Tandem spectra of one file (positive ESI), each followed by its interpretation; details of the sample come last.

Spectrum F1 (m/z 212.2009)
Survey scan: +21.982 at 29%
Major	212.2007 [C13H26NO+ (precursor)]
Moderate	140.1433 [C9H18N+ (loss of C4H8O)]
Minor	112.1121 [C7H14N+],202.0899,154.1586 [C10H20N+ (loss of C3H6O)],152.1439 [C10H18N+ (loss of C3H8O)],82.0692,51.9588
ID: Composition C13H26NO+; not identified further. RT = 26.3 min Collision energy 21.

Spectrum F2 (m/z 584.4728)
Major	584.4739 [C30H66NO9+ (precursor)]
Moderate	133.0860 [C6H13O3+],89.0599 [C4H9O2+],371.2283 [C16H35O9+],177.1126 [C8H17O4+]
Minor	567.4459 [C30H63O9+ (loss of NH3)],102.1279,580.9343,76.0575,403.9363
ID: Composition C30H66NO9+; not identified further. Class: Organooxygen compounds. RT = 26.8 min Collision energy 21.

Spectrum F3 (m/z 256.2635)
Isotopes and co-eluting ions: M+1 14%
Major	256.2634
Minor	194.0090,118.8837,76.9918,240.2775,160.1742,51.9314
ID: Unassigned. RT = 25.6 min Collision energy 21.

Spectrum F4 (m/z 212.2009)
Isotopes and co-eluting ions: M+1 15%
Major	212.2008 [C13H26NO+ (precursor)]
Moderate	140.1433 [C9H18N+ (loss of C4H8O)]
Minor	154.1587 [C10H20N+ (loss of C3H6O)],103.1099,195.8869,69.0449
ID: Composition C13H26NO+; not identified further. RT = 26.2 min Collision energy 21.

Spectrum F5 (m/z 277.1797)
Major	277.1796 [C17H25O3+ (precursor)]
Minor	221.1172 [C13H17O3+ (loss of C4H8)],235.1696 [C15H23O2+ (loss of C2H2O)],57.0701 [C4H9+],63.0415,187.1327 [C10H19O3+ (loss of C7H6)]
ID: Composition C17H25O3+; not identified further. RT = 26.7 min Collision energy 21.

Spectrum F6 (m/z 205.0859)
Major	149.0233 [C8H5O3+ (loss of C4H8)]
Moderate	57.0700 [C4H9+],74.0162,55.9457,50.9804,52.9380,125.0350,201.9784,77.9431
ID: Composition C12H13O3+; not identified further. RT = 26.3 min Collision energy 21.
Chance of each structure for C12H14O4 [M+H-H2O]+: Diethyl phthalate, CCOC(=O)c1ccccc1C(=O)OCC 0.30; Monobutyl phthalate, CCCCOC(=O)c1ccccc1C(=O)O 0.10; something else 0.60

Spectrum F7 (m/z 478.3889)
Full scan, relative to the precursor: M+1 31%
Major	88.1120 [C5H14N+]
Minor	71.0856 [C5H11+],478.3872 [C29H52NO4+ (precursor)]
ID: Best ion formula, uncertain: C29H52NO4+. Class: Steroids and steroid derivatives. RT = 26.7 min Collision energy 21.

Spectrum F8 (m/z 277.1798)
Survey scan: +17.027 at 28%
Major	277.1797 [C17H25O3+ (precursor)]
Minor	221.1170 [C13H17O3+ (loss of C4H8)],235.1696 [C15H23O2+ (loss of C2H2O)],235.1872,153.9470,71.9020,79.9800
ID: Composition C17H25O3+; not identified further. RT = 26.4 min Collision energy 21.

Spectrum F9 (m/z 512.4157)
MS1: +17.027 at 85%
Major	512.4148 [C26H58NO8+ (precursor)],327.2019 [C14H31O8+],133.0859 [C6H13O3+]
Moderate	89.0598 [C4H9O2+],177.1124 [C8H17O4+]
Minor	155.1354,258.0521,279.7496
ID: C26H58NO8+; most likely C26H54O8 as [M+NH4]+. No structure assigned. Class: Organooxygen compounds. RT = 26.7 min Collision energy 21.
Chance of each structure for C26H54O8 [M+NH4]+: Dodecylheptaglycol, CCCCCCCCCCCCOCCOCCOCCOCCOCCOCCOCCO 0.30; CCCCCCCCCCC(C)OCCOCCOCCOCCOCCOCCOCCO (in silico) 0.05; something else 0.65

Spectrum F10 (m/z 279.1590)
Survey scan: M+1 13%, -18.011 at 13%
Major	149.0233 [C8H5O3+]
Moderate	167.0340 [C8H7O4+]
Minor	57.0699 [C4H9+],203.0855,71.0855 [C5H11+],279.1592 [C16H23O4+ (precursor)]
ID: Composition C16H23O4+; not identified further. Class: Benzene and substituted derivatives. RT = 26.8 min Collision energy 21.

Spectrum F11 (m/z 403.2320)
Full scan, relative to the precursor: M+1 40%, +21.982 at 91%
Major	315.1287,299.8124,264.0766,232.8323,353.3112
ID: Not annotated. RT = 26.0 min Collision energy 21.

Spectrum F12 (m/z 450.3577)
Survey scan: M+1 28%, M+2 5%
Major	60.0808 [C3H10N+]
Moderate	450.3569 [C27H48NO4+ (precursor)]
Minor	391.2848 [C24H39O4+ (loss of C3H9N)],149.0231 [C8H5O3+]
ID: Composition C27H48NO4+; not identified further. RT = 26.5 min Collision energy 21.

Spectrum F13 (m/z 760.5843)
Major	299.0621,184.0735 [C5H15NO4P+],281.0512,300.0617,149.0450 [C5H9O5+]
Moderate	505.1057,301.0592,417.0345,361.0265,221.0847
ID: [M+H]+ of PC 34:1, C42H82NO8P (rule-based lipid annotation). RT = 25.0 min Collision energy 21.

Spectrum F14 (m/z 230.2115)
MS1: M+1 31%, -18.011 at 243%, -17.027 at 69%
Major	198.1855 [C12H24NO+ (loss of CH4O)],212.2012 [C13H26NO+ (loss of H2O)]
Moderate	230.2114 [C13H28NO2+ (precursor)],129.9217,166.8917,71.0782
ID: Composition C13H28NO2+; not identified further. RT = 25.9 min Collision energy 21.

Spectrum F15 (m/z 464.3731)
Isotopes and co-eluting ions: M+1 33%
Major	74.0964 [C4H12N+]
Minor	464.3727 [C28H50NO4+ (precursor)],203.0854,171.1381
ID: Best ion formula, uncertain: C28H50NO4+. RT = 26.8 min Collision energy 21.

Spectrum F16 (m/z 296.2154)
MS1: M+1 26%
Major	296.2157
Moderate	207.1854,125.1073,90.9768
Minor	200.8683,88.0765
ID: Unknown. RT = 25.7 min Collision energy 21.

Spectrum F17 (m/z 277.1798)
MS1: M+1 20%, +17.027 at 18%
Major	277.1797 [C17H25O3+ (precursor)]
Minor	221.1173 [C13H17O3+ (loss of C4H8)],235.1682 [C15H23O2+ (loss of C2H2O)],231.0958,55.8935,62.9853
ID: Composition C17H25O3+; not identified further. RT = 25.7 min Collision energy 21.

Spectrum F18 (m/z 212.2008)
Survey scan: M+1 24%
Major	212.2009 [C13H26NO+ (precursor)]
Moderate	140.1433 [C9H18N+ (loss of C4H8O)]
Minor	72.0807 [C4H10N+],154.1590 [C10H20N+ (loss of C3H6O)],86.0963 [C5H12N+],170.1543 [C10H20NO+ (loss of C3H6)],152.1435 [C10H18N+ (loss of C3H8O)],112.1122 [C7H14N+],83.0854 [C6H11+],100.1121 [C6H14N+]
ID: Composition C13H26NO+; not identified further. RT = 26.8 min Collision energy 21.

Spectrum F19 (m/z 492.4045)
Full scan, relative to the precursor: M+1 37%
Major	102.1277
Minor	492.4039 [C30H54NO4+ (precursor)],85.1012 [C6H13+],158.9641
ID: Best ion formula, uncertain: C30H54NO4+. RT = 26.8 min Collision energy 21.

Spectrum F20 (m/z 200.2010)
Major	200.2009 [C12H26NO+ (precursor)]
Moderate	140.1433 [C9H18N+ (loss of C3H8O)]
Minor	74.0964 [C4H12N+],151.1196,45.9796,85.8985,129.1627
ID: Composition C12H26NO+; not identified further. RT = 25.7 min Collision energy 21.

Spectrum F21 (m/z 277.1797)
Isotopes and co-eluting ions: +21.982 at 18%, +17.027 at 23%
Major	277.1798 [C17H25O3+ (precursor)]
Minor	221.1168 [C13H17O3+ (loss of C4H8)],235.1691 [C15H23O2+ (loss of C2H2O)],165.0543 [C9H9O3+],57.0699 [C4H9+],205.7549
ID: Composition C17H25O3+; not identified further. RT = 26.6 min Collision energy 21.
Chance of each structure for C17H24O3 [M+H]+: (2,6-ditert-butyl-4-formylphenyl) acetate, CC(=O)Oc1c(C(C)(C)C)cc(C=O)cc1C(C)(C)C 0.26; something else 0.74

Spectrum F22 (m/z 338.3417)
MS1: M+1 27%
Major	338.3417 [C22H44NO+ (precursor)]
Minor	256.2637 [C16H34NO+ (loss of C6H10)],321.3149 [C22H41O+ (loss of NH3)],157.9825
ID: Composition C22H44NO+; not identified further. RT = 26.6 min Collision energy 21.
Chance of each structure for C22H43NO [M+H]+: N-cyclohexylhexadecanamide, CCCCCCCCCCCCCCCC(=O)NC1CCCCC1 0.14; something else 0.86

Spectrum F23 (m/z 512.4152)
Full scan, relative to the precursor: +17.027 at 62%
Major	512.4166 [C26H58NO8+ (precursor)],327.2011 [C14H31O8+]
Moderate	89.0596 [C4H9O2+],133.0862 [C6H13O3+],377.6740
ID: C26H58NO8+; most likely C26H54O8 as [M+NH4]+. No structure assigned. Class: Organooxygen compounds. RT = 26.5 min Collision energy 21.
Chance of each structure for C26H54O8 [M+NH4]+: Dodecylheptaglycol, CCCCCCCCCCCCOCCOCCOCCOCCOCCOCCOCCO 0.39; something else 0.61

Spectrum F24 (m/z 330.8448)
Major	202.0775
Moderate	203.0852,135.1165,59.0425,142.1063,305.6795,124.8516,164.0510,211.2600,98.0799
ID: Unassigned. RT = 25.8 min Collision energy 21.

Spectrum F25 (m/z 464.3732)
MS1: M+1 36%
Major	74.0964 [C4H12N+]
Minor	464.3731 [C28H50NO4+ (precursor)],203.0859,57.0700
ID: Best ion formula, uncertain: C28H50NO4+. RT = 26.7 min Collision energy 21.

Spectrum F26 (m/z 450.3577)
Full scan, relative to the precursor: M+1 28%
Major	60.0808 [C3H10N+]
Minor	450.3578 [C27H48NO4+ (precursor)],391.2843 [C24H39O4+ (loss of C3H9N)],149.0234 [C8H5O3+]
ID: Composition C27H48NO4+; not identified further. RT = 26.7 min Collision energy 21.

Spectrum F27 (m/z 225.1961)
Major	225.1961 [C13H25N2O+ (precursor)]
Minor	100.1120 [C6H14N+],102.1276 [C6H16N+],203.0857,88.1123 [C5H14N+],83.0857 [C6H11+],102.1237,116.8621
ID: Composition C13H25N2O+; not identified further. RT = 26.7 min Collision energy 21.

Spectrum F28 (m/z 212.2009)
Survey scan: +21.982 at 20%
Major	212.2008 [C13H26NO+ (precursor)]
Moderate	140.1433 [C9H18N+ (loss of C4H8O)]
Minor	86.0964 [C5H12N+],154.1590 [C10H20N+ (loss of C3H6O)],170.1539 [C10H20NO+ (loss of C3H6)],152.1429 [C10H18N+ (loss of C3H8O)],72.0808 [C4H10N+],67.0341,95.0445,130.1496
ID: Composition C13H26NO+; not identified further. RT = 26.5 min Collision energy 21.

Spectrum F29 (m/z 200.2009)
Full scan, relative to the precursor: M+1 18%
Major	200.2010 [C12H26NO+ (precursor)]
Moderate	140.1434 [C9H18N+ (loss of C3H8O)]
Minor	74.0964 [C4H12N+],194.8388,144.8567,85.8884,112.1012
ID: Composition C12H26NO+; not identified further. RT = 25.5 min Collision energy 21.

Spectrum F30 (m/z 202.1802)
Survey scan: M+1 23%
Major	184.1699 [C11H22NO+ (loss of H2O)],202.1801 [C11H24NO2+ (precursor)]
Moderate	170.1541 [C10H20NO+ (loss of CH4O)]
Minor	200.0621,112.1119 [C7H14N+ (loss of C4H10O2)],152.0982,95.0937,45.9089
ID: C11H24NO2+; most likely C11H23NO2 as [M+H]+. No structure assigned. RT = 26.4 min Collision energy 21.
Chance of each structure for C11H23NO2 [M+H]+: 11-aminoundecanoicacid, NCCCCCCCCCCC(=O)O 0.11; something else 0.89

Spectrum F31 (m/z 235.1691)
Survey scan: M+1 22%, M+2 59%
Major	235.1691 [C15H23O2+ (precursor)]
Minor	179.1066 [C11H15O2+ (loss of C4H8)],96.9064,110.8822,57.0700 [C4H9+]
ID: Composition C15H23O2+; not identified further. RT = 26.6 min Collision energy 21.
Chance of each structure for C15H22O2 [M+H]+: 3,5-Di-tert-butylsalicylaldehyde, CC(C)(C)c1cc(C=O)c(O)c(C(C)(C)C)c1 0.26; 3,5-Ditert-butyl-4-hydroxybenzaldehyde, CC(C)(C)c1cc(C=O)cc(C(C)(C)C)c1O 0.10; butan-2-yl 4-tert-butylbenzoate, CCC(C)OC(=O)c1ccc(C(C)(C)C)cc1 0.03; something else 0.61

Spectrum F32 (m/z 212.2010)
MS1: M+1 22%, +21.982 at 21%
Major	212.2009 [C13H26NO+ (precursor)]
Moderate	140.1434 [C9H18N+ (loss of C4H8O)]
Minor	154.1591 [C10H20N+ (loss of C3H6O)],57.8964,94.9440
ID: Composition C13H26NO+; not identified further. RT = 25.0 min Collision energy 21.

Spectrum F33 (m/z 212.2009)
Major	212.2008 [C13H26NO+ (precursor)]
Moderate	140.1433 [C9H18N+ (loss of C4H8O)]
Minor	154.1587 [C10H20N+ (loss of C3H6O)],72.0807 [C4H10N+],152.1433 [C10H18N+ (loss of C3H8O)],112.1120 [C7H14N+],86.0965 [C5H12N+],100.1121 [C6H14N+],152.0709,83.0020
ID: Composition C13H26NO+; not identified further. RT = 26.6 min Collision energy 21.

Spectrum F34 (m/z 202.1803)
Major	184.1698 [C11H22NO+ (loss of H2O)],202.1802 [C11H24NO2+ (precursor)]
Moderate	170.1536 [C10H20NO+ (loss of CH4O)]
ID: Composition C11H24NO2+; not identified further. RT = 26.2 min Collision energy 21.

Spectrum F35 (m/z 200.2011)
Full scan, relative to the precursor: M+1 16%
Major	200.2009 [C12H26NO+ (precursor)]
Moderate	140.1434 [C9H18N+ (loss of C3H8O)]
Minor	74.0966 [C4H12N+]
ID: Composition C12H26NO+; not identified further. RT = 26.4 min Collision energy 21.

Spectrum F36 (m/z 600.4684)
Major	600.4684 [C30H66NO10+ (precursor)],133.0860 [C6H13O3+]
Moderate	415.2522,89.0597 [C4H9O2+],102.1274,173.9680
Minor	177.1117 [C8H17O4+],104.9940,544.3157,458.7663
ID: Composition C30H66NO10+; not identified further. Class: Organooxygen compounds. RT = 26.6 min Collision energy 21.

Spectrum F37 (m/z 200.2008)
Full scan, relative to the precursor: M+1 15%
Major	200.2005 [C12H26NO+ (precursor)]
Moderate	140.1431 [C9H18N+ (loss of C3H8O)]
Minor	74.0963 [C4H12N+],146.8969,47.9528,65.0957,103.1275
ID: Composition C12H26NO+; not identified further. RT = 26.0 min Collision energy 21.

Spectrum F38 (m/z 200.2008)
Major	200.2009 [C12H26NO+ (precursor)]
Moderate	140.1434 [C9H18N+ (loss of C3H8O)]
Minor	74.0966 [C4H12N+],143.9938,167.1829,78.9355
ID: Composition C12H26NO+; not identified further. RT = 25.1 min Collision energy 21.

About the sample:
Sample origin: Homo sapiens; human cytomegalovirus
Acquired on: Thermo Orbitrap Exploris 240
Treatment: HCMV infection with vehicle (water)
Time: 72 hours post infection
Strain: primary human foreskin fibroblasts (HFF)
Method: positive mode, reversed phase C18
Material: cultured primary fibroblast cells
Run details: chromatography: Reversed phase; Phenomenex Kinetex C18 (100 x 2.1mm,2.6um)
Study: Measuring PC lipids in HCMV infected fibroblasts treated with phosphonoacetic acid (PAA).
